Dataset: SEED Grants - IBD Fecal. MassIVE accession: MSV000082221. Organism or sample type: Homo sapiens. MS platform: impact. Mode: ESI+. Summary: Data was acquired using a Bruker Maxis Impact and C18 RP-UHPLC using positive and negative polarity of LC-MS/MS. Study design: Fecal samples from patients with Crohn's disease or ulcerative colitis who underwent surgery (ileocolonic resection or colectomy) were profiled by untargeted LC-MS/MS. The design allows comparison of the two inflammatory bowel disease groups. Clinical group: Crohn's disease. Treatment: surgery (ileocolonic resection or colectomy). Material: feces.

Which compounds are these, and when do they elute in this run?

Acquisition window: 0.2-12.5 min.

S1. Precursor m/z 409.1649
[409.1673, 0.44] precursor, [355.1200, 0.12], [354.1042, 0.15], [353.1023, 1.00] C20H17O6+, [351.0823, 0.07], [338.0786, 0.07], [337.0716, 0.06], [335.0915, 0.09] C20H15O5+, [323.0566, 0.24], [299.0518, 0.06].
S2. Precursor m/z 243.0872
[243.0877, 0.47] precursor, [216.0773, 0.67], [200.0809, 0.12] C11H10N3O+, [198.0656, 0.96] C11H8N3O+, [173.0908, 0.09], [172.0867, 1.00] C10H10N3+, [170.0711, 0.30] C10H8N3+, [157.0624, 0.09], [145.0766, 0.24], [130.0646, 0.14] C9H8N+.
S3. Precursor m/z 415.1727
[397.1636, 0.11] C23H25O6+, [387.2057, 0.03], [359.1048, 0.03], [357.1029, 0.02], [342.1044, 0.17], [341.1018, 1.00] C19H17O6+, [323.0930, 0.03], [286.0414, 0.08], [285.0384, 0.38] C15H9O6+, [257.0407, 0.02].
S4. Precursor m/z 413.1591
[413.1591, 0.09] precursor, [395.1519, 0.09], [357.0973, 0.15] C19H17O7+, [342.1063, 0.12], [341.1009, 1.00] C19H17O6+, [339.0864, 0.20] C19H15O6+, [323.0910, 0.06] C19H15O5+, [286.0456, 0.16] C15H10O6+•, [285.0378, 0.73] C15H9O6+, [257.0435, 0.05] C14H9O5+.
S5. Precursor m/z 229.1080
[229.1072, 0.33] precursor, [201.1123, 0.12] C11H13N4+, [187.1048, 0.10], [186.1020, 1.00] C11H12N3+, [175.0854, 0.08] C10H11N2O+, [171.0789, 0.17] C10H9N3+•, [160.0945, 0.06], [159.0911, 0.58] C10H11N2+, [157.0750, 0.09] C10H9N2+, [118.0639, 0.06] C8H8N+.
S6. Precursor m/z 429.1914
[411.1791, 0.06] C24H27O6+, [357.1253, 0.03], [356.1196, 0.22], [355.1171, 1.00] C20H19O6+, [337.1065, 0.09], [300.0594, 0.02], [299.0542, 0.11] C16H11O6+.
S7. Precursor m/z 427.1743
[427.1752, 0.57] precursor, [372.1154, 0.20], [371.1113, 1.00] C20H19O7+, [355.1157, 0.32] C20H19O6+, [354.1145, 0.07], [353.1052, 0.22], [313.0721, 0.08], [300.0529, 0.09], [299.0541, 0.75] C16H11O6+, [287.0539, 0.05] C15H11O6+.
S8. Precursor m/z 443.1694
[425.1585, 0.08] C18H18FN10O2+, [372.1140, 0.12], [371.1133, 0.51] C16H14FN7O3+•, [369.0951, 0.12] C14H10FN10O2+, [341.0974, 0.07], [316.0531, 0.16], [315.0494, 1.00], [313.0354, 0.05], [300.0252, 0.05], [287.0201, 0.07].

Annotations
S1 (409.1649): [M+H]+ of C24H24O6; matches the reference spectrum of CC(C)C=Cc1c(OC)c(O)cc2oc3cc4c(c(O)c3c(=O)c12)C=CC(C)(C)O4. Retention 8.0 min.
S2 (243.0872): C12H10N4O2, seen as [M+H]+. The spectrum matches lumichrome, Cc1cc2nc3nc(O)nc(O)c3nc2cc1C (MSI level 2). Retention 3.5 min.
S3 (415.1727): C23H27O7+; most likely C23H26O7 as [M+H]+. No structure assigned. (p = 0.99). Retention 4.7 min.
Candidates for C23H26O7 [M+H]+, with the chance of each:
- Garcinone C, CC(C)=CCc1c(O)cc2oc3cc(O)c(O)c(CCC(C)(C)O)c3c(=O)c2c1O 30%
- CC(C)=CCc1c(O)c(O)cc2oc3cc(O)c(CCC(C)(C)O)c(O)c3c(=O)c12 4%
- none of these 66%
S4 (413.1591): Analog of Garcinone C (CC(C)=CCc1c(O)cc2oc3cc(O)c(O)c(CCC(C)(C)O)c3c(=O)c2c1O); mass difference -2.0157, -H2. Ion C23H25O7+, neutral C23H24O7. Suggests two fewer hydrogens (one more ring or double bond). The scaffold is a hypothesis. Retention 4.7 min.
S5 (229.1080): C12H13N4O+; most likely C12H12N4O as [M+H]+. No structure assigned. Retention 3.8 min.
S6 (429.1914): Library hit: garcinone D; C24H28O7; [M+H]+; COc1c(O)cc2oc3cc(O)c(CC=C(C)C)c(O)c3c(=O)c2c1CCC(C)(C)O. The spectrum does not separate it from COc1c(O)cc2oc3cc(O)c(CCC(C)(C)O)c(O)c3c(=O)c2c1C=CC(C)C. Retention 4.9 min.
S7 (427.1743): C24H27O7+; most likely C24H26O7 as [M+H]+. No structure assigned. Class: Benzopyrans. Retention 6.5 min.
S8 (443.1694): Level 4: C18H20FN10O3+. Retention 4.9 min.
